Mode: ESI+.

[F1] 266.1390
91.054 : 2;
105.070 : 2;
107.049 : 4 C7H7O+;
115.054 : 3;
117.070 : 2;
128.062 : 4;
129.070 : 3;
131.086 : 3;
137.060 : 8 C8H9O2+;
143.086 : 27 C11H11+;
145.101 : 3;
153.070 : 6 C12H9+;
155.086 : 2;
171.081 : 100 C12H11O+ (loss of C2H9NO3);
175.076 : 2;
181.065 : 3;
189.091 : 21 C12H13O2+ (loss of C2H7NO2);
199.076 : 33 C13H11O2+ (loss of CH9NO2);
203.107 : 11 C13H15O2+ (loss of CH5NO2);
217.086 : 10 C13H13O3+ (loss of CH7NO);
231.102 : 50 C14H15O3+ (loss of H2O + NH3);
249.113 : 6 C14H17O4+ (loss of NH3)
Annotation: Composition C14H20NO4+; not identified further. RT = 7.4 min

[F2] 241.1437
79.054 : 9 C6H7+;
81.070 : 12 C6H9+;
91.054 : 9 C7H7+;
93.070 : 16 C7H9+;
95.086 : 10 C7H11+;
97.065 : 9 C6H9O+;
105.070 : 13 C8H9+;
107.086 : 20 C8H11+;
109.065 : 30 C7H9O+;
111.081 : 12 C7H11O+;
117.070 : 17;
119.086 : 12 C9H11+;
121.065 : 12 C8H9O+;
121.101 : 33;
123.081 : 41;
127.075 : 10 C7H11O2+;
131.086 : 24 C10H11+;
133.101 : 13;
135.081 : 17 C9H11O+;
135.117 : 10;
145.101 : 22;
149.096 : 63 C10H13O+ (loss of C3H8O3);
151.076 : 17 C9H11O2+ (loss of C4H10O2);
163.112 : 30 C11H15O+ (loss of C2H6O3);
167.107 : 100 C10H15O2+ (loss of C3H6O2);
169.086 : 11 C9H13O3+ (loss of C4H8O);
177.091 : 22;
177.127 : 12 C12H17O+ (loss of CH2O2 + H2O);
181.087 : 9 C10H13O3+ (loss of C3H8O);
181.123 : 13 C11H17O2+ (loss of C2H4O2);
183.102 : 27;
191.107 : 26 C12H15O2+ (loss of CH6O2);
205.122 : 12 C13H17O2+ (loss of 2 H2O);
209.118 : 26 C12H17O3+ (loss of CH4O);
223.134 : 20 C13H19O3+ (loss of H2O);
241.143 : 11 C13H21O4+ precursor
Annotation: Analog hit: Methyl jasmonate | CCC=CCC1C(=O)CCC1CC(=O)OC | [M+H]+ | delta +15.9949 | +O. So [M+H]+ of C13H20O4. The scaffold is a hypothesis. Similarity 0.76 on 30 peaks. RT = 7.3 min

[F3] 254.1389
79.055 : 14 C6H7+;
85.065 : 2;
91.054 : 34 C7H7+;
93.034 : 7 C6H5O+;
93.070 : 3;
95.049 : 3;
105.070 : 7 C8H9+;
115.076 : 2;
117.070 : 26 C9H9+;
119.086 : 100 C9H11+;
128.062 : 2;
131.086 : 12 C10H11+;
133.065 : 3;
133.101 : 32;
141.070 : 3;
143.086 : 22 C11H11+;
145.065 : 70 C10H9O+;
159.081 : 42 C11H11O+ (loss of C2H9NO3);
161.096 : 80 C11H13O+ (loss of C2H7NO3);
169.065 : 3;
176.079 : 3;
177.091 : 8 C11H13O2+ (loss of C2H7NO2);
187.076 : 73 C12H11O2+ (loss of CH9NO2);
191.107 : 6 C12H15O2+ (loss of CH5NO2);
193.123 : 40 C12H17O2+ (loss of CH3NO2);
219.102 : 33 C13H15O3+ (loss of H2O + NH3);
222.121 : 2;
237.111 : 3;
237.150 : 2
Annotation: Composition C13H20NO4+; not identified further. RT = 7.4 min

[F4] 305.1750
95.086 : 7 C7H11+;
97.065 : 6 C6H9O+;
107.086 : 6 C8H11+;
109.065 : 9 C7H9O+;
119.086 : 7 C9H11+;
123.080 : 10;
131.086 : 8 C10H11+;
133.101 : 6;
147.081 : 6 C10H11O+;
149.060 : 6 C9H9O2+;
149.096 : 7 C10H13O+;
151.076 : 40 C9H11O2+;
159.117 : 7 C12H15+;
161.096 : 12 C11H13O+;
163.075 : 7 C10H11O2+;
173.096 : 21 C12H13O+;
173.133 : 7 C13H17+;
187.112 : 8 C13H15O+;
189.091 : 9 C12H13O2+;
189.127 : 13 C13H17O+;
201.128 : 27 C14H17O+;
203.107 : 7 C13H15O2+;
205.085 : 6;
205.123 : 8 C13H17O2+;
207.138 : 13 C13H19O2+ (loss of C5H6O2);
219.138 : 7 C14H19O2+ (loss of C4H6O2);
227.144 : 14 C16H19O+ (loss of C2H6O3);
229.123 : 18 C15H17O2+ (loss of C3H8O2);
231.102 : 12 C14H15O3+ (loss of C4H10O);
245.153 : 18;
247.133 : 14 C15H19O3+ (loss of C3H6O);
249.112 : 8 C14H17O4+ (loss of C4H8);
259.169 : 6 C17H23O2+ (loss of CH2O2);
269.154 : 8 C18H21O2+ (loss of 2 H2O);
287.164 : 25 C18H23O3+ (loss of H2O);
305.175 : 100 C18H25O4+ precursor
Annotation: Composition C18H25O4+; not identified further. RT = 7.3 min

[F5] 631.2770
86.097 : 3;
108.081 : 15 C7H10N+;
122.060 : 3;
124.076 : 2;
134.060 : 9 C8H8NO+;
136.076 : 8 C8H10NO+;
146.060 : 59 C9H8NO+;
148.076 : 2;
150.092 : 21 C9H12NO+;
152.071 : 2;
164.071 : 33 C9H10NO2+;
182.081 : 32 C9H12NO3+;
190.050 : 3;
255.150 : 17 C16H19N2O+;
283.145 : 100 C17H19N2O2+;
285.124 : 4 C16H17N2O3+;
287.138 : 3;
303.134 : 2;
309.125 : 3;
315.132 : 2;
327.134 : 2;
329.149 : 3;
434.206 : 3;
438.204 : 10;
587.288 : 2
Annotation: Ion C34H39N4O8+, likely [M+H]+ of C34H38N4O8; structure open. Class: Tetrapyrroles and derivatives. RT = 7.3 min.
Structure candidates for C34H38N4O8 [M+H]+, most likely first: 13% Brassica napus non-fluorescent chlorophyll catabolite 3, C=CC1=C(C)C(Cc2[nH]c(C3c4[nH]c(Cc5[nH]c(C=O)c(C)c5CCO)c(C)c4C(=O)C3C(=O)O)c(CCC(=O)O)c2C)NC1=O; 11% CCc1c(Cc2[nH]c3c(c2C)C(=O)C(C(=O)O)C3c2[nH]c(CC3NC(=O)C(C4CO4)=C3C)c(C)c2CCC(=O)O)[nH]c(C=O)c1C (in silico); 76% not listed

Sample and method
Organism or sample type: Pseudo-nitzschia cuspidata
Acquired on: Q Exactive
Sample metadata: treatment: jasmonic acid; method: Q Exactive
Title: 220420 PcuspJA EnvMetabOrbi
